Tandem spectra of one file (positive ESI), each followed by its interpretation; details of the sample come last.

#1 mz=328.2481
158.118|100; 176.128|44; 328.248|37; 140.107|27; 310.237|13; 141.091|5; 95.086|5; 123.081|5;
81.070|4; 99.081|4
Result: [M+H]+ of C18H33NO4; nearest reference C1(O)CC(=O)OC(C)CCCCCCCC(=O)NC1CC(C)C, or a close isomer. RT = 8.9 min.
Peak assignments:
- 123.081: C8H11O+
- 140.107: C8H14NO+
- 158.118: C8H16NO2+
- 176.128: C8H18NO3+
- 310.237: C18H32NO3+ (H2O lost)
- 328.248: C18H34NO4+ (precursor)

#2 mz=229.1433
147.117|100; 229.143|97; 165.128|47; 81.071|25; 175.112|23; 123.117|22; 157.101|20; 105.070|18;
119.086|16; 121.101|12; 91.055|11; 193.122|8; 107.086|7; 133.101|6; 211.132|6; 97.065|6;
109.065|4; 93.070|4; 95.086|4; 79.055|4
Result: C12H20O4, [M+H]+: FA 12:2;O2 or an isomer (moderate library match). Belongs to fatty acid. RT = 8.9 min.
Peak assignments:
- 79.055: C6H7+
- 81.071: C6H9+
- 91.055: C7H7+
- 93.070: C7H9+
- 95.086: C7H11+
- 97.065: C6H9O+
- 105.070: C8H9+
- 107.086: C8H11+
- 109.065: C7H9O+
- 119.086: C9H11+
- 121.101: C9H13+
- 123.117: C9H15+
- 133.101: C10H13+ (C2H8O4 lost)
- 147.117: C11H15+ (CH6O4 lost)
- 157.101: C12H13+ (H8O4 lost)
- 165.128: C11H17O+ (CH2O2 + H2O lost)
- 175.112: C12H15O+ (3 H2O lost)
- 193.122: C12H17O2+ (2 H2O lost)
- 229.143: C12H21O4+ (precursor)

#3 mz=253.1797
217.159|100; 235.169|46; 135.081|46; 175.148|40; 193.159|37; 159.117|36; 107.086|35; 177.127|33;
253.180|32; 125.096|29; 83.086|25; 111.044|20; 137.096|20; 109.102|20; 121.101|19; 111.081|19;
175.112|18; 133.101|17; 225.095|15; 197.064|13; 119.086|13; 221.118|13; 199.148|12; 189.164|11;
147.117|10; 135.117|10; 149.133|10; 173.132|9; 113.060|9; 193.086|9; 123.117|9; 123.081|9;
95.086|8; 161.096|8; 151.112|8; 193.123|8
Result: Ion formula C15H25O3+; adduct and structure open. RT = 8.9 min.
Peak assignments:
- 83.086: C6H11+
- 95.086: C7H11+
- 107.086: C8H11+
- 109.102: C8H13+
- 111.044: C6H7O2+
- 111.081: C7H11O+
- 113.060: C6H9O2+
- 119.086: C9H11+
- 121.101: C9H13+
- 123.081: C8H11O+
- 123.117: C9H15+
- 125.096: C8H13O+
- 133.101: C10H13+
- 135.081: C9H11O+
- 135.117: C10H15+
- 137.096: C9H13O+
- 147.117: C11H15+
- 149.133: C11H17+
- 151.112: C10H15O+
- 159.117: C12H15+ (C3H10O3 lost)
- 173.132: C13H17+ (C2H8O3 lost)
- 175.112: C12H15O+ (C3H10O2 lost)
- 175.148: C13H19+ (C2H6O3 lost)
- 177.127: C12H17O+ (C3H8O2 lost)
- 189.164: C14H21+ (CH2O2 + H2O lost)
- 193.123: C12H17O2+ (C3H8O lost)
- 193.159: C13H21O+ (C2H4O2 lost)
- 199.148: C15H19+ (3 H2O lost)
- 217.159: C15H21O+ (2 H2O lost)
- 235.169: C15H23O2+ (H2O lost)
- 253.180: C15H25O3+ (precursor)

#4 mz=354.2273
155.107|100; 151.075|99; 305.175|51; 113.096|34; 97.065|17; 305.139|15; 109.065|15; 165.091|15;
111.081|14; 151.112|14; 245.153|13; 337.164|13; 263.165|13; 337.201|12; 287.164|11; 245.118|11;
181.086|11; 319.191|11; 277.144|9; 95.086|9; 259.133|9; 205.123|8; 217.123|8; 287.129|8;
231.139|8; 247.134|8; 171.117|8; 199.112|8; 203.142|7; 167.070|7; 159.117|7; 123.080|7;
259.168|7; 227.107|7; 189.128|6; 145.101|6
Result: Ion C19H32NO5+, likely [M+NH4]+ of C19H28O5; structure open. RT = 9.0 min.
Peak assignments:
- 95.086: C7H11+
- 97.065: C6H9O+
- 109.065: C7H9O+
- 111.081: C7H11O+
- 113.096: C7H13O+
- 123.080: C8H11O+
- 145.101: C11H13+
- 151.075: C9H11O2+
- 151.112: C10H15O+
- 155.107: C9H15O2+
- 159.117: C12H15+
- 165.091: C10H13O2+
- 167.070: C9H11O3+
- 171.117: C13H15+
- 181.086: C10H13O3+
- 189.128: C13H17O+
- 205.123: C13H17O2+
- 245.153: C16H21O2+
- 259.133: C16H19O3+ (C3H13NO2 lost)
- 263.165: C16H23O3+ (C3H9NO2 lost)
- 277.144: C16H21O4+ (C3H11NO lost)
- 287.164: C18H23O3+ (CH9NO2 lost)
- 305.175: C18H25O4+ (CH7NO lost)
- 319.191: C19H27O4+ (H2O + NH3 lost)
- 337.201: C19H29O5+ (NH3 lost)

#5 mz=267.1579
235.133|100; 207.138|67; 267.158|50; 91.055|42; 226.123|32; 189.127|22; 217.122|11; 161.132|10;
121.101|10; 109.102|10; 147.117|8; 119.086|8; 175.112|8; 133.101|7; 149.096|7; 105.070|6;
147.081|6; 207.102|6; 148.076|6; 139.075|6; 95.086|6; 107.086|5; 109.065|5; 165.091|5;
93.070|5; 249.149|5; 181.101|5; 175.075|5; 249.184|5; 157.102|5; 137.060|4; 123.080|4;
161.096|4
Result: Ion C15H23O4+, likely [M+H]+ of C15H22O4; structure open. RT = 9.0 min.
Peak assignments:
- 91.055: C7H7+
- 93.070: C7H9+
- 95.086: C7H11+
- 105.070: C8H9+
- 107.086: C8H11+
- 109.065: C7H9O+
- 109.102: C8H13+
- 119.086: C9H11+
- 121.101: C9H13+
- 123.080: C8H11O+
- 133.101: C10H13+
- 137.060: C8H9O2+
- 139.075: C8H11O2+
- 147.081: C10H11O+
- 147.117: C11H15+
- 149.096: C10H13O+
- 157.102: C12H13+
- 161.096: C11H13O+
- 161.132: C12H17+
- 165.091: C10H13O2+
- 175.112: C12H15O+ (C3H8O3 lost)
- 181.101: C14H13+ (CH10O4 lost)
- 189.127: C13H17O+ (C2H6O3 lost)
- 207.102: C12H15O3+ (C3H8O lost)
- 207.138: C13H19O2+ (C2H4O2 lost)
- 217.122: C14H17O2+ (CH6O2 lost)
- 235.133: C14H19O3+ (CH4O lost)
- 249.149: C15H21O3+ (H2O lost)
- 267.158: C15H23O4+ (precursor)

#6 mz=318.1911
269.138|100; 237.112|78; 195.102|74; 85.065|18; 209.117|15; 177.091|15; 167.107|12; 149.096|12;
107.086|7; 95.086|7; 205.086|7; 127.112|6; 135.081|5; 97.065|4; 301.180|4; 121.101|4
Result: Ion C15H28NO6+, likely [M+NH4]+ of C15H24O6; structure open. RT = 9.0 min.
Peak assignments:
- 85.065: C5H9O+
- 95.086: C7H11+
- 97.065: C6H9O+
- 107.086: C8H11+
- 121.101: C9H13+
- 127.112: C8H15O+
- 135.081: C9H11O+
- 149.096: C10H13O+
- 167.107: C10H15O2+
- 205.086: C12H13O3+
- 209.117: C12H17O3+
- 237.112: C13H17O4+ (C2H11NO2 lost)
- 269.138: C14H21O5+ (CH7NO lost)

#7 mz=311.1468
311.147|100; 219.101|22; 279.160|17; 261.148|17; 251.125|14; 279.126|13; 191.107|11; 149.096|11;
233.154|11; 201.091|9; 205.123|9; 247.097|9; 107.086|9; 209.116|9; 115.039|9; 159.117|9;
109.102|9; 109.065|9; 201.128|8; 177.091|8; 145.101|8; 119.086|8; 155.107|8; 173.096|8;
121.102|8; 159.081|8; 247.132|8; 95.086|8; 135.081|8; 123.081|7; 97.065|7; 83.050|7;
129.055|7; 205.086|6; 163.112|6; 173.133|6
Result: Ion C14H24NaO6+, likely [M+Na]+ of C14H24O6; structure open. This ion alone may not settle the call. RT = 9.0 min.
Peak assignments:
- 83.050: C5H7O+
- 95.086: C7H11+
- 97.065: C6H9O+
- 107.086: C8H11+
- 109.065: C7H9O+
- 109.102: C8H13+
- 115.039: C5H7O3+
- 119.086: C9H11+
- 121.102: C9H13+
- 123.081: C8H11O+
- 129.055: C6H9O3+
- 135.081: C9H11O+
- 145.101: C11H13+
- 149.096: C10H13O+
- 155.107: C9H15O2+
- 159.081: C11H11O+
- 159.117: C12H15+
- 163.112: C11H15O+
- 173.096: C12H13O+
- 173.133: C13H17+
- 177.091: C11H13O2+
- 191.107: C12H15O2+
- 201.091: C13H13O2+
- 205.086: C12H13O3+
- 205.123: C13H17O2+
- 219.101: C13H15O3+ (CH9NaO3 lost)
- 311.147: C14H24NaO6+ (precursor)

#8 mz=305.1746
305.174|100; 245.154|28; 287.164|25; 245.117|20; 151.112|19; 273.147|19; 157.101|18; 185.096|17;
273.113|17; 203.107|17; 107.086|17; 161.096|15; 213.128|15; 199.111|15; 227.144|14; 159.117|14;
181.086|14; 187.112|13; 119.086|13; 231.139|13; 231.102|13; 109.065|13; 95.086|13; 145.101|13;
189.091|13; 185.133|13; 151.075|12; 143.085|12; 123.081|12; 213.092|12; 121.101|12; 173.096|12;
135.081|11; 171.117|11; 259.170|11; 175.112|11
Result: Ion formula C18H25O4+; adduct and structure open. Possibly an in-source product of scan 4. RT = 9.0 min.
Peak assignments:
- 95.086: C7H11+
- 107.086: C8H11+
- 109.065: C7H9O+
- 119.086: C9H11+
- 121.101: C9H13+
- 123.081: C8H11O+
- 135.081: C9H11O+
- 143.085: C11H11+
- 145.101: C11H13+
- 151.075: C9H11O2+
- 151.112: C10H15O+
- 157.101: C12H13+
- 159.117: C12H15+
- 161.096: C11H13O+
- 171.117: C13H15+
- 173.096: C12H13O+
- 175.112: C12H15O+
- 181.086: C10H13O3+
- 185.096: C13H13O+
- 185.133: C14H17+
- 187.112: C13H15O+
- 189.091: C12H13O2+
- 203.107: C13H15O2+
- 213.128: C15H17O+ (C3H8O3 lost)
- 227.144: C16H19O+ (C2H6O3 lost)
- 231.102: C14H15O3+ (C4H10O lost)
- 231.139: C15H19O2+ (C3H6O2 lost)
- 245.117: C15H17O3+ (C3H8O lost)
- 245.154: C16H21O2+ (C2H4O2 lost)
- 259.170: C17H23O2+ (CH2O2 lost)
- 287.164: C18H23O3+ (H2O lost)
- 305.174: C18H25O4+ (precursor)

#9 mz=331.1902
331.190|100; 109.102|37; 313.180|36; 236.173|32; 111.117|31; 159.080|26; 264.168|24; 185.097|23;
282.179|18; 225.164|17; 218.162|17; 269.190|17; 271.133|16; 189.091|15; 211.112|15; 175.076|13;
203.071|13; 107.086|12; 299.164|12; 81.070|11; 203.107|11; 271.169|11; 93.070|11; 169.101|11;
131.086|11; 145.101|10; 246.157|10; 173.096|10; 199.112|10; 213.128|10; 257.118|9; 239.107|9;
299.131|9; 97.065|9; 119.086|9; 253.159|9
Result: Ion formula C20H27O4+; adduct and structure open. RT = 8.9 min.
Peak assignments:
- 81.070: C6H9+
- 93.070: C7H9+
- 97.065: C6H9O+
- 107.086: C8H11+
- 109.102: C8H13+
- 111.117: C8H15+
- 119.086: C9H11+
- 131.086: C10H11+
- 145.101: C11H13+
- 159.080: C11H11O+
- 169.101: C13H13+
- 173.096: C12H13O+
- 175.076: C11H11O2+
- 185.097: C13H13O+
- 189.091: C12H13O2+
- 199.112: C14H15O+
- 203.071: C12H11O3+
- 203.107: C13H15O2+
- 211.112: C15H15O+
- 213.128: C15H17O+
- 225.164: C17H21+
- 253.159: C18H21O+ (C2H6O3 lost)
- 257.118: C16H17O3+ (C4H10O lost)
- 269.190: C19H25O+ (CH2O3 lost)
- 271.133: C17H19O3+ (C3H8O lost)
- 271.169: C18H23O2+ (C2H4O2 lost)
- 299.164: C19H23O3+ (CH4O lost)
- 313.180: C20H25O3+ (H2O lost)
- 331.190: C20H27O4+ (precursor)

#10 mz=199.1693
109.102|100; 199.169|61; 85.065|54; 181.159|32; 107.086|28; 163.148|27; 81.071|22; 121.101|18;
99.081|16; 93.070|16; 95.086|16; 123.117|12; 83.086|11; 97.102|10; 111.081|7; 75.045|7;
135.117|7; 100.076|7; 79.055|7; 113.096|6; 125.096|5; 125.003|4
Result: Ion formula C12H23O2+; adduct and structure open. RT = 9.0 min.
Peak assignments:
- 75.045: C3H7O2+
- 79.055: C6H7+
- 81.071: C6H9+
- 83.086: C6H11+
- 85.065: C5H9O+
- 93.070: C7H9+
- 95.086: C7H11+
- 97.102: C7H13+
- 99.081: C6H11O+
- 107.086: C8H11+ (C4H12O2 lost)
- 109.102: C8H13+ (C4H10O2 lost)
- 111.081: C7H11O+ (C5H12O lost)
- 113.096: C7H13O+ (C5H10O lost)
- 121.101: C9H13+ (C3H10O2 lost)
- 123.117: C9H15+ (C3H8O2 lost)
- 125.096: C8H13O+ (C4H10O lost)
- 135.117: C10H15+ (C2H8O2 lost)
- 163.148: C12H19+ (2 H2O lost)
- 181.159: C12H21O+ (H2O lost)
- 199.169: C12H23O2+ (precursor)

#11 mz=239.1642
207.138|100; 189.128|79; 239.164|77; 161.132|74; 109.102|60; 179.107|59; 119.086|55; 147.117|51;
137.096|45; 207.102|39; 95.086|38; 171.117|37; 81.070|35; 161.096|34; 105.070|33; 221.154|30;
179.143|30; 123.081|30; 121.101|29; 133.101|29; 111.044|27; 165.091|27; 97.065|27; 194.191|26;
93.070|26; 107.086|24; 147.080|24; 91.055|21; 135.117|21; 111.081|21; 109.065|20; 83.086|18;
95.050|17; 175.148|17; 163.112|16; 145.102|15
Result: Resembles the [M+H]+ spectrum of Methyl jasmonate (CCC=CCC1C(=O)CCC1CC(=O)OC, m/z 225.1485); the precursor differs by +CH2. Formula C14H22O3, [M+H]+. The formula is firmer than the structure. RT = 9.0 min.
Peak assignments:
- 81.070: C6H9+
- 83.086: C6H11+
- 91.055: C7H7+
- 93.070: C7H9+
- 95.050: C6H7O+
- 95.086: C7H11+
- 97.065: C6H9O+
- 105.070: C8H9+
- 107.086: C8H11+
- 109.065: C7H9O+
- 109.102: C8H13+
- 111.081: C7H11O+
- 119.086: C9H11+
- 121.101: C9H13+
- 123.081: C8H11O+
- 133.101: C10H13+
- 135.117: C10H15+
- 137.096: C9H13O+
- 145.102: C11H13+ (C3H10O3 lost)
- 147.117: C11H15+ (C3H8O3 lost)
- 161.132: C12H17+ (C2H6O3 lost)
- 163.112: C11H15O+ (C3H8O2 lost)
- 165.091: C10H13O2+ (C4H10O lost)
- 175.148: C13H19+ (CH2O2 + H2O lost)
- 179.107: C11H15O2+ (C3H8O lost)
- 179.143: C12H19O+ (C2H4O2 lost)
- 189.128: C13H17O+ (CH6O2 lost)
- 207.138: C13H19O2+ (CH4O lost)
- 221.154: C14H21O2+ (H2O lost)
- 239.164: C14H23O3+ (precursor)

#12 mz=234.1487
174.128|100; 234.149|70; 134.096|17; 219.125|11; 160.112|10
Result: Ion formula C14H20NO2+; adduct and structure open. RT = 8.9 min.
Peak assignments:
- 134.096: C9H12N+
- 160.112: C11H14N+ (C3H6O2 lost)
- 174.128: C12H16N+ (C2H4O2 lost)
- 219.125: C13H17NO2+•
- 234.149: C14H20NO2+ (precursor)

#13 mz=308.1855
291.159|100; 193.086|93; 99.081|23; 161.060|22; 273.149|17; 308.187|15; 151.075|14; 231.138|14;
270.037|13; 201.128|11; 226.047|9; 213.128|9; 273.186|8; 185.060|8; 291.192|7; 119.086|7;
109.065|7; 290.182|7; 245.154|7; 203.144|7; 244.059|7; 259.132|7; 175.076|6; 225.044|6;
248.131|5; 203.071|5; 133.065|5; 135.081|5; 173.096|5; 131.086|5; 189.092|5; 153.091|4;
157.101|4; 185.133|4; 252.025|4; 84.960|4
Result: Ion C17H26NO4+, likely [M+NH4]+ of C17H22O4; structure open. RT = 8.9 min.
Peak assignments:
- 99.081: C6H11O+
- 109.065: C7H9O+
- 119.086: C9H11+
- 131.086: C10H11+
- 133.065: C9H9O+
- 135.081: C9H11O+
- 151.075: C9H11O2+
- 153.091: C9H13O2+
- 157.101: C12H13+
- 161.060: C10H9O2+
- 173.096: C12H13O+
- 175.076: C11H11O2+
- 185.133: C14H17+
- 189.092: C12H13O2+
- 193.086: C11H13O3+
- 201.128: C14H17O+
- 203.144: C14H19O+
- 213.128: C15H17O+ (C2H9NO3 lost)
- 231.138: C15H19O2+ (C2H7NO2 lost)
- 245.154: C16H21O2+ (CH5NO2 lost)
- 259.132: C16H19O3+ (CH7NO lost)
- 273.149: C17H21O3+ (H2O + NH3 lost)
- 291.159: C17H23O4+ (NH3 lost)
- 308.187: C17H26NO4+ (precursor)

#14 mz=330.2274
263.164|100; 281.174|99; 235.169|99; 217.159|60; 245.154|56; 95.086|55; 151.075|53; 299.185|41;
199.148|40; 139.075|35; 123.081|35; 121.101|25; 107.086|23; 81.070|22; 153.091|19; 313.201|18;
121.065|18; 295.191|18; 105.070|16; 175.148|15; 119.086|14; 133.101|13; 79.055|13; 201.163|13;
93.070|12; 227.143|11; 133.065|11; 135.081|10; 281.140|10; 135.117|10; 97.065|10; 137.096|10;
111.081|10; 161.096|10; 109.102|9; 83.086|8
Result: Ion formula C17H32NO5+; adduct and structure open. RT = 9.0 min.
Peak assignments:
- 79.055: C6H7+
- 81.070: C6H9+
- 83.086: C6H11+
- 93.070: C7H9+
- 95.086: C7H11+
- 97.065: C6H9O+
- 105.070: C8H9+
- 107.086: C8H11+
- 109.102: C8H13+
- 111.081: C7H11O+
- 119.086: C9H11+
- 121.065: C8H9O+
- 121.101: C9H13+
- 123.081: C8H11O+
- 133.065: C9H9O+
- 133.101: C10H13+
- 135.081: C9H11O+
- 135.117: C10H15+
- 137.096: C9H13O+
- 139.075: C8H11O2+
- 151.075: C9H11O2+
- 153.091: C9H13O2+
- 161.096: C11H13O+
- 175.148: C13H19+
- 199.148: C15H19+
- 201.163: C15H21+
- 217.159: C15H21O+
- 227.143: C16H19O+
- 235.169: C15H23O2+ (C2H9NO3 lost)
- 245.154: C16H21O2+ (CH11NO3 lost)
- 263.164: C16H23O3+ (CH9NO2 lost)
- 281.174: C16H25O4+ (CH7NO lost)
- 295.191: C17H27O4+ (H2O + NH3 lost)
- 299.185: C16H27O5+ (CH5N lost)
- 313.201: C17H29O5+ (NH3 lost)

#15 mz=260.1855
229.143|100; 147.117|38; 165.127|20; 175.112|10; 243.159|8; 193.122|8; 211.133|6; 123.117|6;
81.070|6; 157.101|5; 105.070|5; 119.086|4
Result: Ion formula C13H26NO4+; adduct and structure open. RT = 8.9 min.
Peak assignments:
- 81.070: C6H9+
- 105.070: C8H9+
- 119.086: C9H11+
- 123.117: C9H15+
- 147.117: C11H15+
- 157.101: C12H13+
- 165.127: C11H17O+ (C2H9NO3 lost)
- 175.112: C12H15O+ (CH11NO3 lost)
- 193.122: C12H17O2+ (CH9NO2 lost)
- 211.133: C12H19O3+ (CH7NO lost)
- 229.143: C12H21O4+ (CH5N lost)
- 243.159: C13H23O4+ (NH3 lost)

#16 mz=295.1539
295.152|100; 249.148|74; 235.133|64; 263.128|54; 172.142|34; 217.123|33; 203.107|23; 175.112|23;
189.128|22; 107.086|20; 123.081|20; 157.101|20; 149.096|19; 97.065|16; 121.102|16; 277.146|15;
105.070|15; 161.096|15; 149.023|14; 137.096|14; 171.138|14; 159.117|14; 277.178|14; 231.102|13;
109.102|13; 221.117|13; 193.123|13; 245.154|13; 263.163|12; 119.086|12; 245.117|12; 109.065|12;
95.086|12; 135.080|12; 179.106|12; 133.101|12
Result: Unknown. RT = 9.0 min

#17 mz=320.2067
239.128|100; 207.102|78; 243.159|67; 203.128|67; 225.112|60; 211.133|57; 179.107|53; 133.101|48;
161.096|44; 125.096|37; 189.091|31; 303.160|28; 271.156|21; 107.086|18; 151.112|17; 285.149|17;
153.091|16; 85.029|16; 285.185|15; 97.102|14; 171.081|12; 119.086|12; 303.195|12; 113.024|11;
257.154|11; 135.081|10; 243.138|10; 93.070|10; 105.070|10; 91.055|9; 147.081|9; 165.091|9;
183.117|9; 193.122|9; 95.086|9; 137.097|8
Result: Ion C15H30NO6+, likely [M+NH4]+ of C15H26O6; structure open. RT = 9.0 min.
Peak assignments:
- 85.029: C4H5O2+
- 91.055: C7H7+
- 93.070: C7H9+
- 95.086: C7H11+
- 97.102: C7H13+
- 105.070: C8H9+
- 107.086: C8H11+
- 113.024: C5H5O3+
- 119.086: C9H11+
- 125.096: C8H13O+
- 133.101: C10H13+
- 135.081: C9H11O+
- 137.097: C9H13O+
- 147.081: C10H11O+
- 151.112: C10H15O+
- 153.091: C9H13O2+
- 161.096: C11H13O+
- 165.091: C10H13O2+
- 171.081: C12H11O+
- 189.091: C12H13O2+
- 193.122: C12H17O2+
- 203.128: C10H19O4+
- 207.102: C12H15O3+
- 211.133: C12H19O3+
- 225.112: C12H17O4+ (C3H13NO2 lost)
- 239.128: C13H19O4+ (C2H11NO2 lost)
- 243.159: C13H23O4+ (C2H7NO2 lost)

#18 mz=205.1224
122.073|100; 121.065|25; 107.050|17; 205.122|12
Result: Ion formula C13H17O2+; adduct and structure open. RT = 9.0 min.
Peak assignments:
- 107.050: C7H7O+ (C6H10O lost)
- 121.065: C8H9O+ (C5H8O lost)
- 122.073: C8H10O+•
- 205.122: C13H17O2+ (precursor)

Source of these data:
Source given for the study: environmental samples
MS platform: Q Exactive
Run details: method: acidic mobile phase; setting: surface seawater, pier; material: seawater dissolved organic matter
Project: 2D-DOM I
Repository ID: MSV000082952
